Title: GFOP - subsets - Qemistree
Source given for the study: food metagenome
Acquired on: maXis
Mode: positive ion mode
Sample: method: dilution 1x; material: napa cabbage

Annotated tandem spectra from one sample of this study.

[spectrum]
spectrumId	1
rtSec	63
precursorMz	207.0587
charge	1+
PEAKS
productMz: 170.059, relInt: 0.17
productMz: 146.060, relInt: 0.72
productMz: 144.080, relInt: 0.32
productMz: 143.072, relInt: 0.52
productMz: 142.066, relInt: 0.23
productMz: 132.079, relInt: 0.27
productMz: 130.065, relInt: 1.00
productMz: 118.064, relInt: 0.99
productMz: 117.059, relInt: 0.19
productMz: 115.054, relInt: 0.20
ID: Ion C10H11N2OS+, likely [M+H]+ of C10H10N2OS; structure open.
Peak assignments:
- m/z 115.054 C9H7+
- m/z 118.064 C8H8N+
- m/z 130.065 C9H8N+
- m/z 143.072 C10H9N+•
- m/z 144.080 C10H10N+
- m/z 146.060 C9H8NO+

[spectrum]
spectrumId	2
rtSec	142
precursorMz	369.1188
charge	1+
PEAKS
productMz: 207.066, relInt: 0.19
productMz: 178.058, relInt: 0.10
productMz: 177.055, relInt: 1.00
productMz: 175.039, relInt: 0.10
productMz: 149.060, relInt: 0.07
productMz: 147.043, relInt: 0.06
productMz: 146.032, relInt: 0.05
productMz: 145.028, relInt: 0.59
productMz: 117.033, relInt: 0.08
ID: C17H20O9, [M+H]+: 4-Feruloylquinic acid or an isomer (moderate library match). c1(OC)cc(C=CC(=O)OC2C(O)CC(O)(C(=O)O)CC2O)ccc1O The spectrum does not separate it from 3-O-Feruloylquinic acid (COc1cc(C=CC(=O)OC2CC(O)(C(=O)O)CC(O)C2O)ccc1O).
Peak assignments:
- m/z 117.033 C8H5O+
- m/z 145.028 C9H5O2+
- m/z 149.060 C9H9O2+
- m/z 177.055 C10H9O3+

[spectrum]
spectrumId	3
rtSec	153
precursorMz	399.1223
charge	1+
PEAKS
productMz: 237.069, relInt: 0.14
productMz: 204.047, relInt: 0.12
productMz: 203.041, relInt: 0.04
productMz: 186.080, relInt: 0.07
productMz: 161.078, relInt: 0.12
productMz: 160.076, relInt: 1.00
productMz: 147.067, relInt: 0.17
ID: Ion C17H23N2O7S+, likely [M+H]+ of C17H22N2O7S; structure open.
Peak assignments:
- m/z 147.067 C9H9NO+•
- m/z 160.076 C10H10NO+
- m/z 204.047 C11H10NOS+
- m/z 237.069 C11H13N2O2S+
Structure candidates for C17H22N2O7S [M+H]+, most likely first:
- COc1cccc2[nH]cc(CC(=NO)SC3OC(CO)C(O)C(O)C3O)c12 (49%)
- not listed (51%)

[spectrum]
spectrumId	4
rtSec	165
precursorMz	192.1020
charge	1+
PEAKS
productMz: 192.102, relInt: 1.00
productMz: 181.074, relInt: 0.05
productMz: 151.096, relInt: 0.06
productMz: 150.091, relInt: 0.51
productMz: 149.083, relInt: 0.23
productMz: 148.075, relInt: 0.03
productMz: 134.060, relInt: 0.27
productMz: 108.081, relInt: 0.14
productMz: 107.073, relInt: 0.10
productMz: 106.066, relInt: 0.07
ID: The ion is C11H14NO2+.
Peak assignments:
- m/z 107.073 C7H9N+•
- m/z 108.081 C7H10N+
- m/z 134.060 C8H8NO+
- m/z 148.075 C9H10NO+
- m/z 149.083 C9H11NO+•
- m/z 150.091 C9H12NO+
- m/z 192.102 C11H14NO2+ precursor

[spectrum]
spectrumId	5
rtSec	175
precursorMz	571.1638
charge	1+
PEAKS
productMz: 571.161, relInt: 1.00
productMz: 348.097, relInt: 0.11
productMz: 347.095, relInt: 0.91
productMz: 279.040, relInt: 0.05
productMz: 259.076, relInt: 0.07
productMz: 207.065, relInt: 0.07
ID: Ion C23H32NaO15+, likely [M+Na]+ of C23H32O15; structure open.
Peak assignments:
- m/z 207.065 C11H11O4+
- m/z 259.076 C18H11O2+
- m/z 347.095 C12H20NaO10+
- m/z 571.161 C23H32NaO15+ precursor
Structure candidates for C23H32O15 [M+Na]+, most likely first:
- COc1cc(C=CC(=O)OC2OC(COC3OC(CO)C(O)C(O)C3O)C(O)C(O)C2O)cc(OC)c1O (in silico) (13%)
- COc1cc(OC2OC(COC3OC(CO)C(O)C(O)C3O)C(O)C(O)C2O)c2c(c1C)OC(OC)C2=O (6%)
- COc1cc(C=CC(=O)O)cc(OC)c1OC1OC(COC2OC(CO)C(O)C(O)C2O)C(O)C(O)C1O (in silico) (4%)
- not listed (77%)

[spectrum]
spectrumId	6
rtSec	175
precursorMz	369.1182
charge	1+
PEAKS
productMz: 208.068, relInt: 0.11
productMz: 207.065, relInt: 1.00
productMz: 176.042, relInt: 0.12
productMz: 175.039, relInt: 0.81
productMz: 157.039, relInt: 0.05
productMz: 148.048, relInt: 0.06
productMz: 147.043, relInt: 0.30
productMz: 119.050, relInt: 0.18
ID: The ion is C17H21O9+.
Peak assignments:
- m/z 119.050 C8H7O+
- m/z 147.043 C9H7O2+
- m/z 175.039 C10H7O3+
- m/z 207.065 C11H11O4+

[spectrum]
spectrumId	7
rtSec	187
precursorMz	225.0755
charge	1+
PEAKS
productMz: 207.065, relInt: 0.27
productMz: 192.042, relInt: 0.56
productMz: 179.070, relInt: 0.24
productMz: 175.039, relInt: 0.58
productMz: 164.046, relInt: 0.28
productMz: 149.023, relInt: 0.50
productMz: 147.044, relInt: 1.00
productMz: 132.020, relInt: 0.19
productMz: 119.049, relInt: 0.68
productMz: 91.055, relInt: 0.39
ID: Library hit: Sinapic acid; C11H12O5; [M+H]+; COc1cc(C=CC(=O)O)cc(OC)c1O.
Peak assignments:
- m/z 91.055 C7H7+ benzyl/tropylium
- m/z 119.049 C8H7O+
- m/z 147.044 C9H7O2+ coumaroyl acylium
- m/z 149.023 C8H5O3+
- m/z 164.046 C9H8O3+•
- m/z 175.039 C10H7O3+
- m/z 179.070 C10H11O3+
- m/z 192.042 C10H8O4+•
- m/z 207.065 C11H11O4+

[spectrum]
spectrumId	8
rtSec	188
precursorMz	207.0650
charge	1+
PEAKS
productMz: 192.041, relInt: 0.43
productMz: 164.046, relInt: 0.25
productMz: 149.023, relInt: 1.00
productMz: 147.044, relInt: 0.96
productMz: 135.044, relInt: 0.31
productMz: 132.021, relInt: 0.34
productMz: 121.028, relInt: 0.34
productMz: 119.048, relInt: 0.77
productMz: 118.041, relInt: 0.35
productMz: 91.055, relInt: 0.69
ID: The ion is C11H11O4+. Co-elutes with 7, which gives this ion as a fragment: possibly formed in the source.
Peak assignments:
- m/z 91.055 C7H7+
- m/z 118.041 C8H6O+•
- m/z 119.048 C8H7O+
- m/z 121.028 C7H5O2+
- m/z 135.044 C8H7O2+
- m/z 147.044 C9H7O2+
- m/z 149.023 C8H5O3+
- m/z 164.046 C9H8O3+•
- m/z 192.041 C10H8O4+•

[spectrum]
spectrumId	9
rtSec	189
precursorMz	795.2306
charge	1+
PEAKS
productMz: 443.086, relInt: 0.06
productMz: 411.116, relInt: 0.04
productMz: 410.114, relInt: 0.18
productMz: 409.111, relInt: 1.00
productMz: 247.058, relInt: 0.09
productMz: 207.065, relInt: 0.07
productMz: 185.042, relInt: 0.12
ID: The ion is C34H44NaO20+.
Peak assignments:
- m/z 185.042 C6H10NaO5+
- m/z 207.065 C11H11O4+
- m/z 247.058 C11H12NaO5+
- m/z 443.086 C11H23O18+

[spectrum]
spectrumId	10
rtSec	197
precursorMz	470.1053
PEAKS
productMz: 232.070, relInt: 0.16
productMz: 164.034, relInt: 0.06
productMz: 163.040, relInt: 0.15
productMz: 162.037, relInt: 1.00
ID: No confident match or formula.

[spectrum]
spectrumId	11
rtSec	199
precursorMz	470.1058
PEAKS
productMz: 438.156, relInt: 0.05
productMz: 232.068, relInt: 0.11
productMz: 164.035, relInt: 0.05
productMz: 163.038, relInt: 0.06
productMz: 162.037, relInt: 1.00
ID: No confident match or formula.

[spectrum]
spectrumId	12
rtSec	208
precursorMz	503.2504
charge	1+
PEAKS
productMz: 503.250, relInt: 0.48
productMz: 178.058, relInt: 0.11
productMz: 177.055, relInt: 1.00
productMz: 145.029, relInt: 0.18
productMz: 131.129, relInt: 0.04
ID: The ion is C25H35N4O7+.
Peak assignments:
- m/z 131.129 C5H15N4+
- m/z 145.029 C9H5O2+
- m/z 177.055 C10H9O3+
- m/z 503.250 C25H35N4O7+ precursor

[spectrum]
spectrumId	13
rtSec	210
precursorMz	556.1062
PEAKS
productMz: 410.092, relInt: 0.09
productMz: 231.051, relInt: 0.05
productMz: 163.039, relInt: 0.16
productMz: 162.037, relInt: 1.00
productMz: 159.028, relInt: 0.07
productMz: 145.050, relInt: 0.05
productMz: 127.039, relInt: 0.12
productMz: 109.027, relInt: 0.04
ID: Unassigned.

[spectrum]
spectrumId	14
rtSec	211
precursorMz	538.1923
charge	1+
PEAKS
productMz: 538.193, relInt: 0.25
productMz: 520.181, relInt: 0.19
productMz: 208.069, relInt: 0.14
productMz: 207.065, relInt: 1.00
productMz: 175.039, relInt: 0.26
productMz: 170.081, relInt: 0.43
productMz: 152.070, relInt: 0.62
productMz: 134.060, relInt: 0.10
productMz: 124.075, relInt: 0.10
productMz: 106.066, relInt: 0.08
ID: Ion C25H32NO12+, likely [M+H]+ of C25H31NO12; structure open.
Peak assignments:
- m/z 106.066 C7H8N+
- m/z 124.075 C7H10NO+
- m/z 134.060 C8H8NO+
- m/z 152.070 C8H10NO2+
- m/z 170.081 C8H12NO3+
- m/z 175.039 C10H7O3+
- m/z 207.065 C11H11O4+
- m/z 520.181 C25H30NO11+
- m/z 538.193 C25H32NO12+ precursor
Structure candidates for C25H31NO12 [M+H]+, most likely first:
- COc1cc(C=CC(=O)OCC2OC(OCc3cnc(C)c(O)c3CO)C(O)C(O)C2O)cc(OC)c1O (in silico) (19%)
- not listed (81%)

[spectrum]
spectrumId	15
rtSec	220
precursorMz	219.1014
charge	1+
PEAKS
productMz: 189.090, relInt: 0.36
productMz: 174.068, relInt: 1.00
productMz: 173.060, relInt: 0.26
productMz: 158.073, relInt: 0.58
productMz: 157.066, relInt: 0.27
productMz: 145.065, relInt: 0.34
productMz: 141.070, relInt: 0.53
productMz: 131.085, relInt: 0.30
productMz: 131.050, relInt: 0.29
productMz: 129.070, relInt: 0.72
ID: The ion is C13H15O3+.
Peak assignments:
- m/z 129.070 C10H9+
- m/z 131.050 C9H7O+
- m/z 131.085 C10H11+
- m/z 141.070 C11H9+
- m/z 145.065 C10H9O+
- m/z 157.066 C11H9O+
- m/z 158.073 C11H10O+•
- m/z 173.060 C11H9O2+
- m/z 174.068 C11H10O2+•
- m/z 189.090 C12H13O2+

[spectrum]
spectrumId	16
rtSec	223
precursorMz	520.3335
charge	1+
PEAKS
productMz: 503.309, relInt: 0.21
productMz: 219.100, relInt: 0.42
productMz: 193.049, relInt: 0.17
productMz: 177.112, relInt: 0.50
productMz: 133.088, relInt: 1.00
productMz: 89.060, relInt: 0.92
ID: The ion is C22H50NO12+.
Peak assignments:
- m/z 89.060 C4H9O2+
- m/z 177.112 C8H17O4+
- m/z 193.049 C10H9O4+

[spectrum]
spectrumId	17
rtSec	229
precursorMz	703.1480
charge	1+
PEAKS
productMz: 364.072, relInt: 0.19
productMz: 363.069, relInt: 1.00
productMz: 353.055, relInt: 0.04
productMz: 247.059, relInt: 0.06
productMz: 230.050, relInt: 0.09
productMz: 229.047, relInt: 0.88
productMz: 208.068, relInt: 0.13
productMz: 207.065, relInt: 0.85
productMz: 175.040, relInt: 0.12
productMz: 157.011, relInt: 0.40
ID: The ion is C30H32NaO18+.
Peak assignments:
- m/z 157.011 C4H6NaO5+
- m/z 175.040 C10H7O3+
- m/z 207.065 C11H11O4+
- m/z 229.047 C11H10NaO4+
- m/z 247.059 C11H12NaO5+
- m/z 353.055 C8H17O15+
- m/z 363.069 C15H16NaO9+

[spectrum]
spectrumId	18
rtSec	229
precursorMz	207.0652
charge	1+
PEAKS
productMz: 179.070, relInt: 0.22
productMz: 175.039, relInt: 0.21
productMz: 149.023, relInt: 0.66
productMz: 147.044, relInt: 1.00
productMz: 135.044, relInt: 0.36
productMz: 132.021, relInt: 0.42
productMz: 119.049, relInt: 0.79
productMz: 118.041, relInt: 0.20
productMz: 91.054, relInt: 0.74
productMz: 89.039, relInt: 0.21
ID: The ion is C11H11O4+. May be an in-source fragment of 17.
Peak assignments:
- m/z 89.039 C7H5+
- m/z 91.054 C7H7+
- m/z 118.041 C8H6O+•
- m/z 119.049 C8H7O+
- m/z 135.044 C8H7O2+
- m/z 147.044 C9H7O2+
- m/z 149.023 C8H5O3+
- m/z 175.039 C10H7O3+
- m/z 179.070 C10H11O3+

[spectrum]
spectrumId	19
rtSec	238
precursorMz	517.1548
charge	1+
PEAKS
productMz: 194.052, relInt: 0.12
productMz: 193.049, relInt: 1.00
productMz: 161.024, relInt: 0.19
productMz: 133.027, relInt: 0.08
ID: The ion is C22H29O14+. Class: Cinnamic acids and derivatives.
Peak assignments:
- m/z 161.024 C9H5O3+
- m/z 193.049 C10H9O4+

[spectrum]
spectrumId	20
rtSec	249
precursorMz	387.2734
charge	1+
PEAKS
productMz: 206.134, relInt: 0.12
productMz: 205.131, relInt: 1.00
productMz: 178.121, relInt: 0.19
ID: The ion is C20H36N4NaO2+.
Peak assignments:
- m/z 205.131 C10H18N2NaO+

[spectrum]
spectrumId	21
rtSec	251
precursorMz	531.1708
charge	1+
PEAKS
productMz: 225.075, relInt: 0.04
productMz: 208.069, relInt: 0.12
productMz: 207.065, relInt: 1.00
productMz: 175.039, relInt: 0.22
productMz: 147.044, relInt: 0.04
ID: The ion is C23H31O14+.
Peak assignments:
- m/z 147.044 C9H7O2+
- m/z 175.039 C10H7O3+
- m/z 207.065 C11H11O4+
- m/z 225.075 C11H13O5+

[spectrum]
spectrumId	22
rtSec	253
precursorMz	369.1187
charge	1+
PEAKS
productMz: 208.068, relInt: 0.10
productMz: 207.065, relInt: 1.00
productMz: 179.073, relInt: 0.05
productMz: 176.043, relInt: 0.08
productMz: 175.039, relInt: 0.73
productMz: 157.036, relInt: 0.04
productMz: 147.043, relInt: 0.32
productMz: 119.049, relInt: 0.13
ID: The ion is C17H21O9+. Class: Cinnamic acids and derivatives.
Peak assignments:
- m/z 119.049 C8H7O+
- m/z 147.043 C9H7O2+
- m/z 175.039 C10H7O3+
- m/z 207.065 C11H11O4+

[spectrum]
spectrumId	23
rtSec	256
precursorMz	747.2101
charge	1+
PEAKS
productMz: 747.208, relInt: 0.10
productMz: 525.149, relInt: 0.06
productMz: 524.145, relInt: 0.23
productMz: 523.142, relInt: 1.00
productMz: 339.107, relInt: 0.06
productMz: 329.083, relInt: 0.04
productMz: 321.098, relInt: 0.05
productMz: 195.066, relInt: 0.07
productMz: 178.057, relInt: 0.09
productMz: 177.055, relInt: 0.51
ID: Ion C33H40NaO18+, likely [M+Na]+ of C33H40O18; structure open.
Peak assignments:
- m/z 177.055 C10H9O3+
- m/z 195.066 C10H11O4+
- m/z 329.083 C12H18NaO9+
- m/z 339.107 C16H19O8+
- m/z 747.208 C33H40NaO18+ precursor
Structure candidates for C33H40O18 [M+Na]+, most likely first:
- 2-Feruloyl-1-sinapoylgentiobiose, COc1cc(C=CC(=O)OC2C(OC(=O)C=Cc3cc(OC)c(O)c(OC)c3)OC(COC3OC(CO)C(O)C(O)C3O)C(O)C2O)ccc1O (14%)
- not listed (86%)

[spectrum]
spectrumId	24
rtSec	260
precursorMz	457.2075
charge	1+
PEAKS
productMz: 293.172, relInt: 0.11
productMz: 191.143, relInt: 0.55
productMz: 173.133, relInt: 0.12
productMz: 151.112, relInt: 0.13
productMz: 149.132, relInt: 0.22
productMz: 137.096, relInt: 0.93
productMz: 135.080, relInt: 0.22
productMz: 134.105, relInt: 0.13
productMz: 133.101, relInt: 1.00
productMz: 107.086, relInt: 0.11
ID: Ion C22H33O10+, likely [M+H]+ of C22H32O10; structure open.
Peak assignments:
- m/z 107.086 C8H11+
- m/z 133.101 C10H13+
- m/z 135.080 C9H11O+
- m/z 137.096 C9H13O+
- m/z 149.132 C11H17+
- m/z 151.112 C10H15O+
- m/z 173.133 C13H17+
- m/z 191.143 C13H19O+
Structure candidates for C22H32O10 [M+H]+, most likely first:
- CC1=CC(=O)CC(C)(C)C1C=CC(C)OC1OC(COC(=O)CC(=O)O)C(O)C(O)C1O (in silico) (19%)
- not listed (81%)

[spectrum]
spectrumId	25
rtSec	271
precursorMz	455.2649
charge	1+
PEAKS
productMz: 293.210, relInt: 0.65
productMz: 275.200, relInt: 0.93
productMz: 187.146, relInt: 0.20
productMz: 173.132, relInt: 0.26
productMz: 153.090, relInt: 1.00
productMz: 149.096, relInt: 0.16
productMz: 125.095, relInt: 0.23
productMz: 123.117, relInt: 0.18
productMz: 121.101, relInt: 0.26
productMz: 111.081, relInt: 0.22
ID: The ion is C24H39O8+.
Peak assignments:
- m/z 111.081 C7H11O+
- m/z 121.101 C9H13+
- m/z 123.117 C9H15+
- m/z 149.096 C10H13O+
- m/z 153.090 C9H13O2+
- m/z 173.132 C13H17+
- m/z 275.200 C18H27O2+
- m/z 293.210 C18H29O3+

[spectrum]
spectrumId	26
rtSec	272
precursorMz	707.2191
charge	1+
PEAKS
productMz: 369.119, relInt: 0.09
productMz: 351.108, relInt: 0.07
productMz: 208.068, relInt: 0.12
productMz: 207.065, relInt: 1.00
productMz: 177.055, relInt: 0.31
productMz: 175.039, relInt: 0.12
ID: The ion is C33H39O17+.
Peak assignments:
- m/z 175.039 C10H7O3+
- m/z 177.055 C10H9O3+
- m/z 207.065 C11H11O4+
- m/z 351.108 C17H19O8+
- m/z 369.119 C17H21O9+
Structure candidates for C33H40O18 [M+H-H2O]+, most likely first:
- 2-Feruloyl-1-sinapoylgentiobiose, COc1cc(C=CC(=O)OC2C(OC(=O)C=Cc3cc(OC)c(O)c(OC)c3)OC(COC3OC(CO)C(O)C(O)C3O)C(O)C2O)ccc1O (6%)
- Arillanin A, COc1cc(C=CC(=O)OC2C(O)C(CO)OC2(CO)OC2OC(COC(=O)C=Cc3cc(OC)c(O)c(OC)c3)C(O)C(O)C2O)ccc1O (4%)
- COc1cc(C=CC(=O)OC2C(O)C(CO)OC(OC3(CO)OC(COC(=O)C=Cc4cc(OC)c(O)c(OC)c4)C(O)C3O)C2O)ccc1O (3%)
- not listed (87%)

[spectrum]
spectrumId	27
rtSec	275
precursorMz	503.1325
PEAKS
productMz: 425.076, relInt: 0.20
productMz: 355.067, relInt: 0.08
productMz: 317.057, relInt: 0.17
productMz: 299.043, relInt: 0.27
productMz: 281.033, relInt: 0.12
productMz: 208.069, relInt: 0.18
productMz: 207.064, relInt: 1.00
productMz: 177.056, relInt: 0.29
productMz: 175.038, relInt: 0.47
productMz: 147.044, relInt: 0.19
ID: No confident match or formula.

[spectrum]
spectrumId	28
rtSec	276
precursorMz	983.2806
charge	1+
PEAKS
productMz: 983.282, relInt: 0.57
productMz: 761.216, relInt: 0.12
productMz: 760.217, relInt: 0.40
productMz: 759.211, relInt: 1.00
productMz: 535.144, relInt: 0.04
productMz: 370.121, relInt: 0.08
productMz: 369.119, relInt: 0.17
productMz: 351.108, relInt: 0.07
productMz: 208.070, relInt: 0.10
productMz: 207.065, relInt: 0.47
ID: Ion C45H52NaO23+, likely [M+Na]+ of C45H52O23; structure open.
Peak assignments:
- m/z 207.065 C11H11O4+
- m/z 351.108 C17H19O8+
- m/z 369.119 C17H21O9+
- m/z 983.282 C45H52NaO23+ precursor
Structure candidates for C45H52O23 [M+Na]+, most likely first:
- COc1cc(C=CC(=O)OC2OC(COC3OC(CO)C(O)C(O)C3OC(=O)C=Cc3cc(OC)c(O)c(OC)c3)C(O)C(O)C2OC(=O)C=Cc2cc(OC)c(O)c(OC)c2)cc(OC)c1O (45%)
- not listed (55%)

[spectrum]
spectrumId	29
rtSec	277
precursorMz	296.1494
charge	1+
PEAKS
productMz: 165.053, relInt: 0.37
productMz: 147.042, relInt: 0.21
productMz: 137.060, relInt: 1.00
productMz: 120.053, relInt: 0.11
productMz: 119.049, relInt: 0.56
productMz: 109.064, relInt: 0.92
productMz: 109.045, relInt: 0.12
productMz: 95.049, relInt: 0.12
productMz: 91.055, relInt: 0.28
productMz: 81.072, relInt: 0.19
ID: The ion is C15H22NO5+.
Peak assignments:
- m/z 95.049 C6H7O+
- m/z 109.064 C7H9O+
- m/z 119.049 C8H7O+
- m/z 137.060 C8H9O2+
- m/z 165.053 C9H9O3+

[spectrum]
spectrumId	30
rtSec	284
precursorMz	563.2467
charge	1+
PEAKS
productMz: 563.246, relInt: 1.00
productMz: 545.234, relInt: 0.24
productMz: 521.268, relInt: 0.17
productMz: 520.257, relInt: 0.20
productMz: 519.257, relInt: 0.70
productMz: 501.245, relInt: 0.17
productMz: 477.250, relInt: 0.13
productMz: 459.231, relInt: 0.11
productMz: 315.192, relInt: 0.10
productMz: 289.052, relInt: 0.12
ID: Ion C27H40NaO11+, likely [M+Na]+ of C27H40O11; structure open.
Peak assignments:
- m/z 289.052 C9H14NaO9+
- m/z 315.192 C18H28NaO3+
- m/z 501.245 C26H38NaO8+
- m/z 519.257 C26H40NaO9+
- m/z 545.234 C27H38NaO10+
- m/z 563.246 C27H40NaO11+ precursor

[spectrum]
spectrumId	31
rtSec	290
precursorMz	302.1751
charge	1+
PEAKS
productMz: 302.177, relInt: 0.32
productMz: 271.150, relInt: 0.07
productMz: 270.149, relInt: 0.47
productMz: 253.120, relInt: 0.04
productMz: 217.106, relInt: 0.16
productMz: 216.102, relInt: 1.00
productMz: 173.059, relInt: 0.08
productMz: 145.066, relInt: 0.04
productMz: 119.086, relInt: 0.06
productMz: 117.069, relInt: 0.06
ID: [M+H]+ of Spirotetramat BYI08330-enol (C18H23NO3); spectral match. COC1CCC2(CC1)NC(=O)C(c1cc(C)ccc1C)=C2O.
Peak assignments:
- m/z 117.069 C9H9+
- m/z 119.086 C9H11+
- m/z 173.059 C11H9O2+
- m/z 216.102 C13H14NO2+
- m/z 270.149 C17H20NO2+
- m/z 302.177 C18H24NO3+ precursor

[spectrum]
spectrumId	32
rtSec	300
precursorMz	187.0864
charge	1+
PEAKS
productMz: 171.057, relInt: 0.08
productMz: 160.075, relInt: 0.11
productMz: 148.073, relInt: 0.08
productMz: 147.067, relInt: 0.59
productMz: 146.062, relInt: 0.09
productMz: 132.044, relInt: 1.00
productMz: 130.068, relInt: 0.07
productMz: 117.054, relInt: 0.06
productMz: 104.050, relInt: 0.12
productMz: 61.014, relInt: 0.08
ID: Ion C11H11N2O+, likely [M+H]+ of C11H10N2O; structure open.
Peak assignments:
- m/z 104.050 C7H6N+
- m/z 132.044 C8H6NO+
- m/z 160.075 C10H10NO+
Structure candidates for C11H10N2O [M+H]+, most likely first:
- 2-(5-methoxy-1H-indol-3-yl)acetonitrile, COc1ccc2[nH]cc(CC#N)c2c1 (44%)
- COc1ccc2c(CC#N)c[nH]c2c1 (13%)
- Caulilexin C, COn1cc(CC#N)c2ccccc21 (4%)
- COc1cccc2[nH]cc(CC#N)c12 (4%)
- not listed (35%)

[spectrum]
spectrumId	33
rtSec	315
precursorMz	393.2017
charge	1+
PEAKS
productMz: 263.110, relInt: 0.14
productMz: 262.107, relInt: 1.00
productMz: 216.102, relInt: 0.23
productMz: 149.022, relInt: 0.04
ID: Ion C20H29N2O6+, likely [M+H]+ of C20H28N2O6; structure open.
Peak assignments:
- m/z 216.102 C13H14NO2+
- m/z 262.107 C14H16NO4+
Structure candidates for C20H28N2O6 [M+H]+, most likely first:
- CC(C)CC(NC(=O)c1ccc(C(=O)NC(CC(C)C)C(=O)O)cc1)C(=O)O (6%)
- CCC(C)C(NC(=O)c1ccc(C(=O)NC(C(=O)O)C(C)CC)cc1)C(=O)O (5%)
- not listed (89%)

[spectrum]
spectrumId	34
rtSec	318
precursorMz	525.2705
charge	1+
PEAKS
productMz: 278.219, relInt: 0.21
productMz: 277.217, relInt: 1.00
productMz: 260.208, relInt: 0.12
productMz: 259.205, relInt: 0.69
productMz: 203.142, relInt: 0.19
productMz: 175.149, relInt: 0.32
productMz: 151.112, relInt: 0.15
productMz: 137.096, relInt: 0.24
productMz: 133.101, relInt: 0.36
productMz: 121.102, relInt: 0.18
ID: The ion is C27H41O10+.
Peak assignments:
- m/z 121.102 C9H13+
- m/z 133.101 C10H13+
- m/z 137.096 C9H13O+
- m/z 151.112 C10H15O+
- m/z 175.149 C13H19+
- m/z 259.205 C18H27O+
- m/z 277.217 C18H29O2+

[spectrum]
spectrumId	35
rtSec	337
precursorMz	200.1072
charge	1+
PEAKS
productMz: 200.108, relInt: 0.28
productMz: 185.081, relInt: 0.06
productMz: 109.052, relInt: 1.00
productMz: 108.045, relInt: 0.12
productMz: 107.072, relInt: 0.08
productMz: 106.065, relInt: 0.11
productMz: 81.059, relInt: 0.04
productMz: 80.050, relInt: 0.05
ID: Ion C13H14NO+, likely [M+H]+ of C13H13NO; structure open.
Peak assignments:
- m/z 80.050 C5H6N+
- m/z 106.065 C7H8N+
- m/z 108.045 C6H6NO+
- m/z 109.052 C6H7NO+•
- m/z 200.108 C13H14NO+ precursor

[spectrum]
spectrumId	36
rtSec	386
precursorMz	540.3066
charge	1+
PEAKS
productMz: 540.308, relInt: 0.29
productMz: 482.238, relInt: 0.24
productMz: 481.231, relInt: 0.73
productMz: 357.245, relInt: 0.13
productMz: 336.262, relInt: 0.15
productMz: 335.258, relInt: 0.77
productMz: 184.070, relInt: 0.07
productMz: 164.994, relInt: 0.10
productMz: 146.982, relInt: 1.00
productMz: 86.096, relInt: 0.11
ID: Ion C26H48NNaO7P+, likely [M+Na]+ of C26H48NO7P; structure open.
Peak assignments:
- m/z 86.096 C5H12N+
- m/z 146.982 C2H5NaO4P+
- m/z 335.258 C21H35O3+
- m/z 481.231 C23H39NaO7P+
- m/z 482.238 C23H40NaO7P+•
- m/z 540.308 C26H48NNaO7P+ precursor

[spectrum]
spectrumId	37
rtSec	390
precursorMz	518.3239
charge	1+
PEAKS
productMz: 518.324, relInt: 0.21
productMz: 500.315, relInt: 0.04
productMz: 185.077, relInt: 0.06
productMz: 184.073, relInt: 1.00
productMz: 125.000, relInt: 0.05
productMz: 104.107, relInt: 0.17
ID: LPC 18:3, C26H48NO7P, [M+H]+; lysophosphatidylcholine by its class-specific fragments.
Peak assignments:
- m/z 104.107 C5H14NO+
- m/z 125.000 C2H6O4P+
- m/z 184.073 C5H15NO4P+
- m/z 500.315 C26H47NO6P+
- m/z 518.324 C26H49NO7P+ precursor

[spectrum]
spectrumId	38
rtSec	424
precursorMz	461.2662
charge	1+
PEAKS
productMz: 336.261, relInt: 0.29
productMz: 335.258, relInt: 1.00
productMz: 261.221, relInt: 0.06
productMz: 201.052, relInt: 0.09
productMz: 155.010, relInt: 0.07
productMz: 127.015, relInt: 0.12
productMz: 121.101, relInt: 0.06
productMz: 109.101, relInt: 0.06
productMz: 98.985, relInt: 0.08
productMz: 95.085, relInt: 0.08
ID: Ion C23H42O7P+, likely [M+H]+ of C23H41O7P; structure open.
Peak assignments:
- m/z 95.085 C7H11+
- m/z 98.985 H4O4P+
- m/z 109.101 C8H13+
- m/z 121.101 C9H13+
- m/z 127.015 C2H8O4P+
- m/z 155.010 C3H8O5P+
- m/z 201.052 C5H14O6P+
- m/z 261.221 C18H29O+
- m/z 335.258 C21H35O3+
Structure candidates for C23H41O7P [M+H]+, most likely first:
- CCC=CCC=CCC=CCCCCCCCC(=O)OCC(O)COP(=O)(O)OCC (44%)
- CCC=CCC=CCC=CCCCCCCCC(=O)OC(CO)COP(=O)(O)OCC (in silico) (4%)
- not listed (52%)
